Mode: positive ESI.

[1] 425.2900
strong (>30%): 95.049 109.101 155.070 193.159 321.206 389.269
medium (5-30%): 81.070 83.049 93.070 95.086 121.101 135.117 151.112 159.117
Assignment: Ion formula C24H41O6+; adduct and structure open. Eluted at 614 s.
Peak formulas, by exact mass: 389.269 C24H37O4+ (2 H2O lost); 321.206 C19H29O4+ (C5H12O2 lost); 193.159 C13H21O+; 159.117 C12H15+; 155.070 C8H11O3+; 151.112 C10H15O+; 135.117 C10H15+; 121.101 C9H13+; 109.101 C8H13+; 95.086 C7H11+; 95.049 C6H7O+; 93.070 C7H9+; 83.049 C5H7O+; 81.070 C6H9+

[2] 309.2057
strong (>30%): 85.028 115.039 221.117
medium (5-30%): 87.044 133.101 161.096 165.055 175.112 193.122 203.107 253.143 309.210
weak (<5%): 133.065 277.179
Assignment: Ion formula C18H29O4+; adduct and structure open. Eluted at 618 s.
Peak formulas, by exact mass: 309.210 precursor; 277.179 C17H25O3+ (CH4O lost); 253.143 C14H21O4+ (C4H8 lost); 221.117 C13H17O3+ (C5H12O lost); 193.122 C12H17O2+ (C6H12O2 lost); 175.112 C12H15O+ (C6H14O3 lost); 165.055 C9H9O3+ (C9H20O lost); 161.096 C11H13O+ (C7H16O3 lost); 133.101 C10H13+ (C8H16O4 lost); 133.065 C9H9O+ (C9H20O3 lost); 115.039 C5H7O3+ (C13H22O lost); 87.044 C4H7O2+; 85.028 C4H5O2+

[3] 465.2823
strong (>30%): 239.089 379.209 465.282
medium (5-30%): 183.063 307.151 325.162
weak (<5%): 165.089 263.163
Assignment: C24H42NaO7+; most likely C24H42O7 as [M+Na]+. No structure assigned. Eluted at 623 s.
Peak formulas, by exact mass: 465.282 precursor; 379.209 C19H32NaO6+ (C5H10O lost); 325.162 C15H26NaO6+ (C9H16O lost); 307.151 C15H24NaO5+ (C9H18O2 lost); 239.089 C10H16NaO5+; 183.063 C7H12NaO4+; 165.089 C8H14NaO2+

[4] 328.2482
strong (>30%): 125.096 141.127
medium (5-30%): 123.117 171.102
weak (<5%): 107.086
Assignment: Ion formula C18H34NO4+; adduct and structure open. Eluted at 626 s.
Peak formulas, by exact mass: 171.102 C9H15O3+ (C9H19NO lost); 141.127 C9H17O+ (C9H17NO3 lost); 125.096 C8H13O+; 123.117 C9H15+; 107.086 C8H11+

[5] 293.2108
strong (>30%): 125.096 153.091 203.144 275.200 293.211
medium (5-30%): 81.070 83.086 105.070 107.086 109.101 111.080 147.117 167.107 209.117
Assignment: Ion formula C18H29O3+; adduct and structure open. Eluted at 636 s.
Peak formulas, by exact mass: 293.211 precursor; 275.200 C18H27O2+ (H2O lost); 209.117 C12H17O3+ (C6H12 lost); 203.144 C14H19O+ (C4H10O2 lost); 167.107 C10H15O2+ (C8H14O lost); 153.091 C9H13O2+ (C9H16O lost); 147.117 C11H15+ (C7H14O3 lost); 125.096 C8H13O+ (C10H16O2 lost); 111.080 C7H11O+ (C11H18O2 lost); 109.101 C8H13+ (C10H16O3 lost); 107.086 C8H11+ (C10H18O3 lost); 105.070 C8H9+ (C10H20O3 lost); 83.086 C6H11+; 81.070 C6H9+

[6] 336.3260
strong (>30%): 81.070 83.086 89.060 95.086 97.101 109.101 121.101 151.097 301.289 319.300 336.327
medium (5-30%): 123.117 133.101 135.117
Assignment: C22H42NO+; most likely C22H41NO as [M+H]+. No structure assigned. Eluted at 651 s.
Peak formulas, by exact mass: 336.327 precursor; 319.300 C22H39O+ (NH3 lost); 301.289 C22H37+ (H2O + NH3 lost); 135.117 C10H15+; 133.101 C10H13+; 123.117 C9H15+; 121.101 C9H13+; 109.101 C8H13+; 97.101 C7H13+; 95.086 C7H11+; 83.086 C6H11+; 81.070 C6H9+

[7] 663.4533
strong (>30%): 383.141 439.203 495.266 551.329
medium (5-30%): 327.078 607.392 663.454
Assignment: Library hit: Tris(2,4-di-tert-butylphenyl)phosphate; C42H63O4P; [M+H]+; CC(C)(C)c1ccc(OP(=O)(Oc2ccc(C(C)(C)C)cc2C(C)(C)C)Oc2ccc(C(C)(C)C)cc2C(C)(C)C)c(C(C)(C)C)c1. A positional isomer or stereoisomer could give the same spectrum. Belongs to Organic acids and derivatives / Organic phosphoric acids and derivatives. Eluted at 654 s.
Peak formulas, by exact mass: 663.454 precursor; 607.392 C38H56O4P+ (C4H8 lost); 551.329 C34H48O4P+ (C8H16 lost); 495.266 C30H40O4P+ (C12H24 lost); 439.203 C26H32O4P+; 383.141 C22H24O4P+

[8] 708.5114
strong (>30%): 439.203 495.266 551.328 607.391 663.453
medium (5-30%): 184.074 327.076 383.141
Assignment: No confident match or formula. Eluted at 655 s.

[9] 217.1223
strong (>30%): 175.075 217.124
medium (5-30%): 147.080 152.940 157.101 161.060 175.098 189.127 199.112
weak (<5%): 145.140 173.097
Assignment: Unknown. Eluted at 662 s.

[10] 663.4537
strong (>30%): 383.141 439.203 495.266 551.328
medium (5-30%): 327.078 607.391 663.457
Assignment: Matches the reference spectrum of Tris(2,4-di-tert-butylphenyl)phosphate. Formula C42H63O4P, ion [M+H]+, structure CC(C)(C)c1ccc(OP(=O)(Oc2ccc(C(C)(C)C)cc2C(C)(C)C)Oc2ccc(C(C)(C)C)cc2C(C)(C)C)c(C(C)(C)C)c1. Regioisomers cannot be ruled out by MS2. Belongs to Organic phosphoric acids and derivatives. Eluted at 666 s.
Peak formulas, by exact mass: 663.457 precursor; 607.391 C38H56O4P+ (C4H8 lost); 551.328 C34H48O4P+ (C8H16 lost); 495.266 C30H40O4P+ (C12H24 lost); 439.203 C26H32O4P+; 383.141 C22H24O4P+

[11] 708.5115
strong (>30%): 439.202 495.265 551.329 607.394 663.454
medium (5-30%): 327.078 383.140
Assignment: No annotation. Eluted at 667 s.

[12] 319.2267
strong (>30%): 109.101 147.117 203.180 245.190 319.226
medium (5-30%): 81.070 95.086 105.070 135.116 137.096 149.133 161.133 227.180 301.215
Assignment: Ion formula C20H31O3+; adduct and structure open. Eluted at 674 s.
Peak formulas, by exact mass: 319.226 precursor; 245.190 C17H25O+ (C3H6O2 lost); 227.180 C17H23+ (C3H8O3 lost); 203.180 C15H23+ (C5H8O3 lost); 161.133 C12H17+ (C8H14O3 lost); 149.133 C11H17+ (C9H14O3 lost); 147.117 C11H15+ (C9H16O3 lost); 137.096 C9H13O+ (C11H18O2 lost); 135.116 C10H15+ (C10H16O3 lost); 109.101 C8H13+; 105.070 C8H9+; 95.086 C7H11+; 81.070 C6H9+

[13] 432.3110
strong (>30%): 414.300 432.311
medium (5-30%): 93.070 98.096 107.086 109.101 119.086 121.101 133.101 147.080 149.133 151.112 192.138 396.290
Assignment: Ion formula C26H42NO4+; adduct and structure open. Eluted at 684 s.
Peak formulas, by exact mass: 432.311 precursor; 414.300 C26H40NO3+ (H2O lost); 396.290 C26H38NO2+ (2 H2O lost); 192.138 C12H18NO+; 151.112 C10H15O+; 149.133 C11H17+; 147.080 C10H11O+; 133.101 C10H13+; 121.101 C9H13+; 119.086 C9H11+; 109.101 C8H13+; 107.086 C8H11+; 98.096 C6H12N+; 93.070 C7H9+

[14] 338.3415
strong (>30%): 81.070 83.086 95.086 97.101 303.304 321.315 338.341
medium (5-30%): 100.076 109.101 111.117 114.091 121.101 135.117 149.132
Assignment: Ion formula C22H44NO+; adduct and structure open. Class: Fatty Acyls. Eluted at 688 s.
Peak formulas, by exact mass: 338.341 precursor; 321.315 C22H41O+ (NH3 lost); 303.304 C22H39+ (H2O + NH3 lost); 149.132 C11H17+ (C11H27NO lost); 135.117 C10H15+; 121.101 C9H13+; 114.091 C6H12NO+; 111.117 C8H15+; 109.101 C8H13+; 100.076 C5H10NO+; 97.101 C7H13+; 95.086 C7H11+; 83.086 C6H11+; 81.070 C6H9+

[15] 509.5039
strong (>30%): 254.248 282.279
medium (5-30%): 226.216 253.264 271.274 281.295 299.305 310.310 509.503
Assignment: C32H65N2O2+; most likely C32H64N2O2 as [M+H]+. No structure assigned. Class: Fatty Acyls. Eluted at 716 s.
Peak formulas, by exact mass: 509.503 precursor; 310.310 C20H40NO+ (C12H25NO lost); 299.305 C18H39N2O+; 282.279 C18H36NO+; 281.295 C18H37N2+; 271.274 C16H35N2O+; 254.248 C16H32NO+; 253.264 C16H33N2+; 226.216 C14H28NO+
Candidates for C32H64N2O2 [M+H]+, with the chance of each: N-[2-(tetradecanoylamino)ethyl]hexadecanamide, CCCCCCCCCCCCCCCC(=O)NCCNC(=O)CCCCCCCCCCCCC, p=0.50; something else, p=0.50

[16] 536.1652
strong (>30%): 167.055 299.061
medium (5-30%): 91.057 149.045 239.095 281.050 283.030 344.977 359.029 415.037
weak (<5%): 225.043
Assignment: No annotation. Eluted at 723 s.

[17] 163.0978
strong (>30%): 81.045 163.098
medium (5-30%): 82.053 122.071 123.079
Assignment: Ion formula C8H11N4+; adduct and structure open. Eluted at 755 s.
Peak formulas, by exact mass: 163.098 precursor; 123.079 C6H9N3+•; 122.071 C6H8N3+ (C2H3N lost); 81.045 C4H5N2+ (C4H6N2 lost)

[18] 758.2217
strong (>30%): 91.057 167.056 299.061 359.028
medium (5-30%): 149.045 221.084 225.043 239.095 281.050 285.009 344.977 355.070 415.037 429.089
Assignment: No confident match or formula. Eluted at 758 s.

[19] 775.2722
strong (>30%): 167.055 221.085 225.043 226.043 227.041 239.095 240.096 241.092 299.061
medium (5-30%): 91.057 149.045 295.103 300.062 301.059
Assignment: Not annotated. Eluted at 759 s.

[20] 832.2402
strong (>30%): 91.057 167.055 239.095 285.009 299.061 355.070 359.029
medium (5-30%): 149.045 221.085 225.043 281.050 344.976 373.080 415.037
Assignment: Unassigned. Eluted at 764 s.

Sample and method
Source given for the study: environmental samples
Instrument: Q Exactive
Study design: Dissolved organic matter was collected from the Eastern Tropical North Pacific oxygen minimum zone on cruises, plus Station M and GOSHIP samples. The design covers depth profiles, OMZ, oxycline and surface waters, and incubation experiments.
Extract: solid phase extraction (PPL), methanol
Material: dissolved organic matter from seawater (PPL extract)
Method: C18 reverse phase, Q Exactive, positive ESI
Title: Lab ETNP 2017 and 2018
